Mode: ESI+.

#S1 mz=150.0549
peak 122.060 I=100 "C7H8NO+ (CO lost)" | peak 94.065 I=55 "C6H8N+ (C2O2 lost)" | peak 150.055 I=15 "precursor" | peak 67.054 I=3 | peak 95.049 I=2 | peak 67.935 I=2
peak 72.937 I=1 | peak 116.966 I=1 | peak 55.018 I=1 | peak 93.057 I=1 | peak 122.019 I=1 | peak 99.003 I=1
peak 68.013 I=1 | peak 90.947 I=1
Identity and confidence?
Composition C8H8NO2+; not identified further. Class: Pyridines and derivatives. Observed at 1.0 min.

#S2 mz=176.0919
peak 71.049 I=100 "C4H7O+" | peak 70.065 I=58 "C4H8N+" | peak 88.075 I=11 "C4H10NO+ (C3H4O3 lost)" | peak 99.044 I=3 | peak 60.044 I=2 | peak 117.054 I=2
peak 134.081 I=2 | peak 130.086 I=1
Which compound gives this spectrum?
C7H14NO4+; most likely C7H13NO4 as [M+H]+. No structure assigned. Observed at 1.0 min.
Chance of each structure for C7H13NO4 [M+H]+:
5-acetamido-2-hydroxypentanoic acid, CC(=O)NCCCC(O)C(=O)O, p=0.14
2-acetamido-5-hydroxypentanoic acid, CC(=O)NC(CCCO)C(=O)O (in silico), p=0.08
other, p=0.78

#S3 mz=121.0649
peak 95.049 I=100 "C6H7O+ (C2H2 lost)" | peak 103.054 I=49 "C8H7+ (H2O lost)" | peak 91.054 I=48 "C7H7+ (CH2O lost)" | peak 77.038 I=20 "C6H5+ (C2H4O lost)" | peak 93.069 I=16 "C7H9+ (CO lost)" | peak 121.064 I=10 "precursor"
peak 53.038 I=7 "C4H5+ (C4H4O lost)" | peak 51.023 I=5 "C4H3+ (C4H6O lost)" | peak 65.038 I=4 "C5H5+ (C3H4O lost)" | peak 105.044 I=4 | peak 102.046 I=2 | peak 94.041 I=2
peak 55.018 I=2 | peak 78.046 I=1
Which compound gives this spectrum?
Composition C8H9O+; not identified further. Observed at 1.1 min.

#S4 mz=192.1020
peak 146.096 I=100 "C10H12N+ (CH2O2 lost)" | peak 174.091 I=45 "C11H12NO+ (H2O lost)" | peak 176.071 I=37 "C10H10NO2+ (CH4 lost)" | peak 177.079 I=20 "C10H11NO2+•" | peak 192.102 I=13 "precursor" | peak 131.073 I=12 "C9H9N+•"
peak 190.086 I=12 | peak 103.054 I=11 "C8H7+ (C3H7NO2 lost)" | peak 159.068 I=9 | peak 131.049 I=5 "C9H7O+ (C2H7NO lost)" | peak 105.070 I=5 "C8H9+ (C3H5NO2 lost)" | peak 121.065 I=5 "C8H9O+ (C3H5NO lost)"
peak 164.107 I=4 "C10H14NO+ (CO lost)" | peak 151.075 I=4 "C9H11O2+ (C2H3N lost)"
Identity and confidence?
Composition C11H14NO2+; not identified further. Observed at 1.1 min.

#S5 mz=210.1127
peak 165.055 I=100 "C9H9O3+ (C2H7N lost)" | peak 123.044 I=50 "C7H7O2+ (C4H9NO lost)" | peak 58.065 I=29 "C3H8N+" | peak 147.044 I=25 "C9H7O2+ (C2H9NO lost)" | peak 91.054 I=20 "C7H7+" | peak 119.049 I=19 "C8H7O+ (C3H9NO2 lost)"
peak 56.964 I=12 | peak 137.059 I=10 "C8H9O2+ (C3H7NO lost)" | peak 116.966 I=8 | peak 150.055 I=4 "C8H8NO2+ (C3H8O lost)" | peak 98.955 I=4 | peak 55.018 I=3
peak 97.991 I=2 | peak 128.001 I=2
Which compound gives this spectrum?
C11H16NO3+; most likely C11H15NO3 as [M+H]+. No structure assigned. Observed at 1.1 min.

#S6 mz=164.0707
peak 164.070 I=100 "precursor" | peak 137.059 I=48 "C8H9O2+ (HCN lost)" | peak 91.054 I=31 "C7H7+ (C2H3NO2 lost)" | peak 149.047 I=27 "C8H7NO2+•" | peak 55.934 I=23 | peak 119.049 I=18 "C8H7O+ (CH3NO lost)"
peak 72.937 I=15 | peak 90.947 I=14 | peak 118.065 I=10 "C8H8N+ (CH2O2 lost)" | peak 109.064 I=9 "C7H9O+ (C2HNO lost)" | peak 147.044 I=9 "C9H7O2+ (NH3 lost)" | peak 117.966 I=8
peak 116.966 I=6 | peak 81.070 I=6 "C6H9+ (C3HNO2 lost)"
What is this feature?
Composition C9H10NO2+; not identified further. Observed at 1.1 min.

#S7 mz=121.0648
peak 95.049 I=100 "C6H7O+ (C2H2 lost)" | peak 103.054 I=43 "C8H7+ (H2O lost)" | peak 91.054 I=42 "C7H7+ (CH2O lost)" | peak 93.070 I=13 "C7H9+ (CO lost)" | peak 53.038 I=8 "C4H5+ (C4H4O lost)" | peak 121.065 I=8 "precursor"
peak 77.038 I=7 "C6H5+ (C2H4O lost)" | peak 105.044 I=4 | peak 51.023 I=4 "C4H3+ (C4H6O lost)" | peak 65.038 I=4 | peak 102.046 I=2 | peak 94.041 I=2
peak 55.018 I=2 | peak 78.046 I=1
Best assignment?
Composition C8H9O+; not identified further. Observed at 1.1 min.

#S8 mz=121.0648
peak 95.049 I=100 "C6H7O+ (C2H2 lost)" | peak 103.054 I=45 "C8H7+ (H2O lost)" | peak 91.054 I=42 "C7H7+ (CH2O lost)" | peak 93.070 I=13 "C7H9+ (CO lost)" | peak 121.065 I=8 "precursor" | peak 53.038 I=8 "C4H5+ (C4H4O lost)"
peak 77.038 I=6 "C6H5+ (C2H4O lost)" | peak 105.044 I=5 | peak 51.023 I=4 "C4H3+ (C4H6O lost)" | peak 65.038 I=3 | peak 102.046 I=2 | peak 94.041 I=2
peak 55.018 I=2 | peak 78.046 I=1
Identity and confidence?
Composition C8H9O+; not identified further. Observed at 1.2 min.

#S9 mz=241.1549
peak 58.065 I=100 "C3H8N+" | peak 241.155 I=73 "precursor" | peak 84.080 I=49 "C5H10N+" | peak 128.106 I=24 "C7H14NO+" | peak 196.097 I=17 "C10H14NO3+ (C2H7N lost)" | peak 70.065 I=11 "C4H8N+"
peak 98.096 I=9 "C6H12N+" | peak 144.102 I=7 "C7H14NO2+ (C5H7NO lost)" | peak 100.111 I=3 | peak 116.966 I=2 | peak 168.102 I=2 | peak 170.977 I=2
peak 152.966 I=2 | peak 114.055 I=2
Which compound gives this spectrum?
Composition C12H21N2O3+; not identified further. Class: Carboxylic acids and derivatives. Observed at 1.2 min.
Chance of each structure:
N,N-dimethyl-prolyl-proline, C[N+]1(C)CCCC1C(=O)N1CCCC1C(=O)O as [M]+, p=0.30
CN(C)CCC=CC(=O)N1CCCC1C(=O)O as [M+H]+ (in silico), p=0.03
other, p=0.67

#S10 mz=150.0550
peak 122.060 I=100 "C7H8NO+ (CO lost)" | peak 94.065 I=55 "C6H8N+ (C2O2 lost)" | peak 150.055 I=16 "precursor" | peak 67.054 I=3 | peak 95.049 I=3 | peak 72.937 I=2
peak 116.966 I=2 | peak 67.935 I=2 | peak 122.019 I=2 | peak 93.057 I=1 | peak 55.018 I=1 | peak 107.036 I=1
peak 55.934 I=1 | peak 99.003 I=1
Identity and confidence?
Composition C8H8NO2+; not identified further. Class: Pyridines and derivatives. Observed at 1.2 min.

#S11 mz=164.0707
peak 118.065 I=100 "C8H8N+ (CH2O2 lost)" | peak 146.060 I=51 "C9H8NO+ (H2O lost)" | peak 162.055 I=31 | peak 55.934 I=26 | peak 91.054 I=24 "C7H7+ (C2H3NO2 lost)" | peak 90.947 I=17
peak 72.937 I=15 | peak 137.059 I=14 "C8H9O2+ (HCN lost)" | peak 164.070 I=13 "precursor" | peak 117.966 I=12 | peak 116.966 I=9 | peak 119.049 I=7 "C8H7O+ (CH3NO lost)"
peak 117.057 I=6 | peak 99.955 I=6
Annotation?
Composition C9H10NO2+; not identified further. Observed at 1.3 min.
Chance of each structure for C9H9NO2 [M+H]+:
3,4-dihydroisoquinoline-6,7-diol, Oc1cc2c(cc1O)CCN=C2, p=0.21
3,4-dihydroisoquinoline-7,8-diol, Oc1ccc2c(c1O)C=NCC2, p=0.07
other, p=0.72

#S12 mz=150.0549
peak 122.060 I=100 "C7H8NO+ (CO lost)" | peak 94.065 I=51 "C6H8N+ (C2O2 lost)" | peak 150.055 I=21 "precursor" | peak 95.049 I=2 | peak 67.054 I=2 | peak 107.036 I=1
peak 55.018 I=1 | peak 93.057 I=1
Which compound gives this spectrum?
Composition C8H8NO2+; not identified further. Class: Pyridines and derivatives. Observed at 1.4 min.

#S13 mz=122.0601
peak 94.065 I=100 "C6H8N+ (CO lost)" | peak 122.060 I=31 "precursor" | peak 67.054 I=21 "C5H7+ (C2HNO lost)" | peak 95.049 I=12 "C6H7O+ (HCN lost)" | peak 78.997 I=11 | peak 97.007 I=9
peak 68.013 I=8 "C3H2NO+ (C4H6 lost)" | peak 93.057 I=6 | peak 53.038 I=5 "C4H5+ (C3H3NO lost)" | peak 65.038 I=5 "C5H5+ (C2H3NO lost)" | peak 79.041 I=5 | peak 80.049 I=4 "C5H6N+ (C2H2O lost)"
peak 96.044 I=4 | peak 55.018 I=3
Annotation?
Composition C7H8NO+; not identified further. Observed at 1.4 min.

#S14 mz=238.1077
peak 192.102 I=100 "C11H14NO2+ (CH2O2 lost)" | peak 151.075 I=39 "C9H11O2+ (C3H5NO2 lost)" | peak 177.078 I=23 "C10H11NO2+•" | peak 175.075 I=17 "C11H11O2+ (CH5NO2 lost)" | peak 91.054 I=13 "C7H7+" | peak 119.049 I=11
peak 143.049 I=8 | peak 117.070 I=4 "C9H9+" | peak 115.054 I=4 "C9H7+" | peak 160.075 I=4 | peak 160.051 I=3 | peak 95.049 I=3 "C6H7O+"
peak 193.086 I=3 | peak 171.967 I=3
Identity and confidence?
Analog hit: 3-Methyl-L-phenylalanine | Cc1cccc(CC(N)C(=O)O)c1 | [M+H]+ | delta +58.0055 | +C2H2O2. So [M+H]+ of C12H15NO4. The formula is firmer than the structure. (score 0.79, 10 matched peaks). Observed at 1.5 min.

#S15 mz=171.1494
peak 72.044 I=100 "C3H6NO+ (C6H13N lost)" | peak 55.054 I=40 "C4H7+" | peak 153.018 I=26 | peak 89.071 I=23 "C3H9N2O+ (C6H10 lost)" | peak 88.952 I=22 | peak 79.017 I=21 "C5H3O+ (C4H16N2 lost)"
peak 53.939 I=21 | peak 83.085 I=16 "C6H11+ (C3H8N2O lost)" | peak 70.941 I=15 | peak 125.023 I=11 | peak 78.997 I=10 | peak 56.965 I=8
peak 97.007 I=7 | peak 97.028 I=6
Which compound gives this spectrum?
C9H19N2O+; most likely C9H18N2O as [M+H]+. No structure assigned. Observed at 1.6 min.
Chance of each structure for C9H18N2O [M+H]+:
3-Cyclohexyl-1,1-dimethylurea, CN(C)C(=O)NC1CCCCC1, p=0.44
other, p=0.56

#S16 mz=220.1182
peak 90.055 I=100 "C3H8NO2+" | peak 124.075 I=32 "C7H10NO+ (C2H8O4 lost)" | peak 72.044 I=27 "C3H6NO+" | peak 57.070 I=20 "C4H9+" | peak 70.028 I=19 "C3H4NO+" | peak 85.064 I=19 "C5H9O+"
peak 67.054 I=17 "C5H7+" | peak 116.034 I=13 "C4H6NO3+ (*C(=O)NCCC(=O)O)" | peak 98.023 I=13 "C4H4NO2+" | peak 95.049 I=12 "C6H7O+" | peak 59.049 I=10 "C3H7O+" | peak 73.028 I=8 "C3H5O2+"
peak 69.070 I=7 "C5H9+" | peak 142.086 I=7 "C7H12NO2+ (C2H6O3 lost)"
Identity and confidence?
Neutral formula C9H17NO5 ([M+H]+); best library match pantothenic acid, SMILES CC(C)(CO)C(O)C(=O)NCCC(=O)O. (Organic oxygen compounds > Organooxygen compounds). Observed at 2.3 min.

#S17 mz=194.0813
peak 122.060 I=100 "C7H8NO+ (C3H4O2 lost)" | peak 150.055 I=60 "C8H8NO2+ (C2H4O lost)" | peak 94.065 I=49 "C6H8N+" | peak 110.060 I=39 "C6H8NO+ (C4H4O2 lost)" | peak 138.055 I=35 "C7H8NO2+ (C3H4O lost)" | peak 80.049 I=11 "C5H6N+"
peak 135.044 I=10 "C8H7O2+ (C2H5NO lost)" | peak 121.052 I=9 | peak 67.054 I=9 "C5H7+" | peak 93.057 I=9 | peak 166.050 I=7 "C8H8NO3+ (C2H4 lost)" | peak 82.065 I=6 "C5H8N+"
peak 149.047 I=5 | peak 58.065 I=5 "C3H8N+"
What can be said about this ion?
Composition C10H12NO3+; not identified further. Observed at 3.0 min.

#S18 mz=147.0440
peak 91.054 I=100 "C7H7+ (C2O2 lost)" | peak 119.049 I=27 "C8H7O+ (CO lost)" | peak 65.038 I=17 "C5H5+ (C4H2O2 lost)" | peak 147.044 I=2 "precursor"
Which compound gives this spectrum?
Composition C9H7O2+; not identified further. Possibly formed in the source. Observed at 3.2 min.

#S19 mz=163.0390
peak 91.054 I=100 "C7H7+ (C2O3 lost)" | peak 119.049 I=93 "C8H7O+ (CO2 lost)" | peak 89.038 I=27 "C7H5+ (C2H2O3 lost)" | peak 147.044 I=22 | peak 136.039 I=21 | peak 137.047 I=16
peak 118.963 I=15 | peak 95.049 I=10 | peak 90.041 I=8 | peak 100.952 I=7 | peak 116.966 I=6 | peak 68.013 I=6
peak 65.038 I=6 "C5H5+ (C4H2O3 lost)" | peak 117.033 I=5 "C8H5O+ (CH2O2 lost)"
What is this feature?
Composition C9H7O3+; not identified further. Possibly formed in the source. Observed at 3.2 min.

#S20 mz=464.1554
peak 266.081 I=100 "C16H12NO3+" | peak 248.071 I=71 "C16H10NO2+" | peak 284.092 I=31 "C16H14NO4+" | peak 238.087 I=29 | peak 220.076 I=13 "C15H10NO+" | peak 85.028 I=11 "C4H5O2+"
peak 302.102 I=11 "C16H16NO5+" | peak 162.055 I=9 "C9H8NO2+" | peak 308.092 I=9 | peak 256.096 I=7 "C15H14NO3+" | peak 344.113 I=6 "C18H18NO6+" | peak 97.028 I=5 "C5H5O2+"
peak 280.098 I=4 | peak 127.039 I=4 "C6H7O3+"
Which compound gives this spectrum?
C22H26NO10+; most likely C22H25NO10 as [M+H]+. No structure assigned. Observed at 3.3 min.

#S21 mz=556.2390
peak 137.060 I=100 "C8H9O2+" | peak 189.091 I=52 "C12H13O2+" | peak 187.075 I=44 "C12H11O2+" | peak 175.075 I=38 "C11H11O2+" | peak 311.129 I=22 | peak 291.102 I=21 "C22H13N+•"
peak 323.128 I=21 | peak 157.065 I=20 "C11H9O+" | peak 217.086 I=16 "C13H13O3+" | peak 163.075 I=14 "C10H11O2+" | peak 153.054 I=9 "C8H9O3+" | peak 270.089 I=9
peak 279.103 I=8 | peak 263.107 I=7 "C18H15O2+"
What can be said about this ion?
Composition C26H38NO12+; not identified further. Class: Lignan glycosides. Observed at 3.3 min.

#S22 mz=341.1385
peak 137.059 I=100 "C8H9O2+" | peak 187.075 I=41 "C12H11O2+" | peak 189.091 I=19 "C12H13O2+" | peak 217.086 I=14 "C13H13O3+" | peak 263.107 I=14 "C18H15O2+ (C2H6O3 lost)" | peak 174.068 I=14 "C11H10O2+•"
peak 291.102 I=12 | peak 231.081 I=11 "C17H11O+" | peak 248.084 I=11 | peak 279.102 I=10 | peak 129.070 I=9 "C10H9+" | peak 219.081 I=8
peak 270.089 I=8 | peak 157.064 I=8 "C11H9O+"
Which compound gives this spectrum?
Composition C20H21O5+; not identified further. Observed at 3.4 min.

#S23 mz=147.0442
peak 91.054 I=100 "C7H7+ (C2O2 lost)" | peak 119.049 I=25 "C8H7O+ (CO lost)" | peak 64.927 I=22 | peak 65.038 I=16 "C5H5+ (C4H2O2 lost)" | peak 105.954 I=7 | peak 69.934 I=6
peak 124.014 I=3 | peak 78.997 I=3 | peak 123.964 I=3 | peak 79.054 I=2 | peak 105.070 I=2 | peak 87.944 I=2
peak 147.044 I=2 "precursor" | peak 84.081 I=2
Best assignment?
Composition C9H7O2+; not identified further. Possibly formed in the source. Observed at 3.4 min.

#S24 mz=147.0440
peak 91.054 I=100 "C7H7+ (C2O2 lost)" | peak 119.049 I=27 "C8H7O+ (CO lost)" | peak 65.038 I=17 "C5H5+ (C4H2O2 lost)" | peak 147.044 I=2 "precursor"
Annotation?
Composition C9H7O2+; not identified further. Observed at 3.5 min.

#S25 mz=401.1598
peak 177.054 I=100 "C10H9O3+" | peak 315.087 I=39 "C17H15O6+ (C5H10O lost)" | peak 167.070 I=36 "C9H11O3+" | peak 145.028 I=34 "C9H5O2+" | peak 181.086 I=22 "C10H13O3+" | peak 107.049 I=18 "C7H7O+"
peak 330.109 I=16 "C18H18O6+•" | peak 217.087 I=13 | peak 248.084 I=10 | peak 290.095 I=9 | peak 279.103 I=9 | peak 166.981 I=8
peak 85.029 I=7 "C4H5O2+" | peak 74.034 I=7
Best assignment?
Composition C22H25O7+; not identified further. Observed at 3.7 min.

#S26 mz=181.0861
peak 107.049 I=100 "C7H7O+ (C3H6O2 lost)" | peak 152.047 I=87 "C8H8O3+•" | peak 135.044 I=61 "C8H7O2+ (C2H6O lost)" | peak 91.054 I=45 "C7H7+ (C3H6O3 lost)" | peak 83.049 I=43 "C5H7O+ (C5H6O2 lost)" | peak 79.054 I=36 "C6H7+"
peak 153.055 I=31 "C8H9O3+ (C2H4 lost)" | peak 111.968 I=21 | peak 95.049 I=21 "C6H7O+ (C4H6O2 lost)" | peak 55.054 I=17 "C4H7+" | peak 70.941 I=15 | peak 68.997 I=11 "C3HO2+"
peak 65.038 I=10 "C5H5+" | peak 82.041 I=10
What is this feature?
C10H13O3+; most likely C10H12O3 as [M+H]+. No structure assigned. Observed at 3.7 min.

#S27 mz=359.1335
peak 151.039 I=100 "C8H7O3+" | peak 137.059 I=57 "C8H9O2+" | peak 187.075 I=37 "C12H11O2+" | peak 175.075 I=27 "C11H11O2+" | peak 85.028 I=15 "C4H5O2+" | peak 167.070 I=10 "C9H11O3+"
peak 153.054 I=10 "C8H9O3+" | peak 139.039 I=9 "C7H7O3+" | peak 123.044 I=7 "C7H7O2+" | peak 97.028 I=7 "C5H5O2+" | peak 135.044 I=6 "C8H7O2+" | peak 179.070 I=6 "C10H11O3+"
peak 131.049 I=6 "C9H7O+" | peak 125.023 I=5 "C6H5O3+"
What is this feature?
Tentative composition C16H23O9+. Observed at 3.7 min.

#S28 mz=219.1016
peak 129.069 I=100 "C10H9+ (C3H6O3 lost)" | peak 157.064 I=42 "C11H9O+ (C2H6O2 lost)" | peak 174.067 I=42 "C11H10O2+•" | peak 131.085 I=41 "C10H11+ (C3H4O3 lost)" | peak 189.091 I=26 "C12H13O2+ (CH2O lost)" | peak 98.975 I=26
peak 159.080 I=20 "C11H11O+ (C2H4O2 lost)" | peak 115.054 I=20 "C9H7+" | peak 105.069 I=20 "C8H9+" | peak 91.054 I=20 "C7H7+" | peak 203.142 I=18 | peak 141.069 I=17 "C11H9+ (C2H6O3 lost)"
peak 116.986 I=15 | peak 107.085 I=14 "C8H11+"
Identity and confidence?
Composition C13H15O3+; not identified further. Observed at 3.7 min.

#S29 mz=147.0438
peak 91.054 I=100 "C7H7+ (C2O2 lost)" | peak 119.049 I=30 "C8H7O+ (CO lost)" | peak 65.038 I=16 "C5H5+ (C4H2O2 lost)" | peak 147.044 I=3 "precursor"
What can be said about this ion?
Composition C9H7O2+; not identified further. Observed at 3.8 min.

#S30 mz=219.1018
peak 174.067 I=100 "C11H10O2+•" | peak 131.085 I=83 "C10H11+ (C3H4O3 lost)" | peak 141.070 I=78 "C11H9+ (C2H6O3 lost)" | peak 129.069 I=77 "C10H9+ (C3H6O3 lost)" | peak 91.054 I=35 "C7H7+" | peak 189.091 I=28 "C12H13O2+ (CH2O lost)"
peak 105.069 I=25 "C8H9+" | peak 158.072 I=24 "C11H10O+•" | peak 115.054 I=22 "C9H7+" | peak 154.941 I=18 | peak 157.064 I=18 "C11H9O+ (C2H6O2 lost)" | peak 169.064 I=17 "C12H9O+ (CH6O2 lost)"
peak 159.080 I=17 "C11H11O+ (C2H4O2 lost)" | peak 119.085 I=17 "C9H11+"
Best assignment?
Composition C13H15O3+; not identified further. Observed at 3.8 min.

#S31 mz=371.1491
peak 135.044 I=100 "C8H7O2+" | peak 89.059 I=19 | peak 101.059 I=16 "C5H9O2+" | peak 111.044 I=14 "C6H7O2+" | peak 217.086 I=12 "C13H13O3+" | peak 177.091 I=12 "C11H13O2+"
peak 137.060 I=11 "C8H9O2+" | peak 151.075 I=8 "C9H11O2+" | peak 167.070 I=8 "C9H11O3+" | peak 129.055 I=8 "C6H9O3+" | peak 175.039 I=7 "C10H7O3+" | peak 149.060 I=6 "C9H9O2+"
peak 133.064 I=5 "C9H9O+" | peak 147.045 I=5 "C9H7O2+"
Identity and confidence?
Composition C21H23O6+; not identified further. Observed at 3.9 min.

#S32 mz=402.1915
peak 192.102 I=100 "C11H14NO2+" | peak 402.192 I=47 "precursor" | peak 103.039 I=47 "C4H7O3+" | peak 192.078 I=30 "C11H12O3+•" | peak 191.070 I=26 "C11H11O3+" | peak 89.059 I=25
peak 87.044 I=23 "C4H7O2+" | peak 164.107 I=19 "C10H14NO+" | peak 316.090 I=10 | peak 167.070 I=10 "C9H11O3+" | peak 205.085 I=9 "C12H13O3+" | peak 133.086 I=9
peak 179.070 I=8 "C10H11O3+" | peak 149.059 I=7 "C9H9O2+"
Best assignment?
Formula only (level 4): ion C22H28NO6+; adduct uncertain. Observed at 3.9 min.

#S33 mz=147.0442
peak 91.054 I=100 "C7H7+ (C2O2 lost)" | peak 119.049 I=26 "C8H7O+ (CO lost)" | peak 64.927 I=24 | peak 65.038 I=17 "C5H5+ (C4H2O2 lost)" | peak 79.054 I=6 | peak 105.954 I=5
peak 123.964 I=5 | peak 124.014 I=5 | peak 95.049 I=4 | peak 69.934 I=4 | peak 132.068 I=3 | peak 97.007 I=3
peak 105.070 I=2 | peak 147.044 I=2 "precursor"
What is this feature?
Composition C9H7O2+; not identified further. Observed at 4.1 min.

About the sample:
Organism: Piper nigrum
This injection: method: Orbitrap ID-X, LC-MS/MS
Project: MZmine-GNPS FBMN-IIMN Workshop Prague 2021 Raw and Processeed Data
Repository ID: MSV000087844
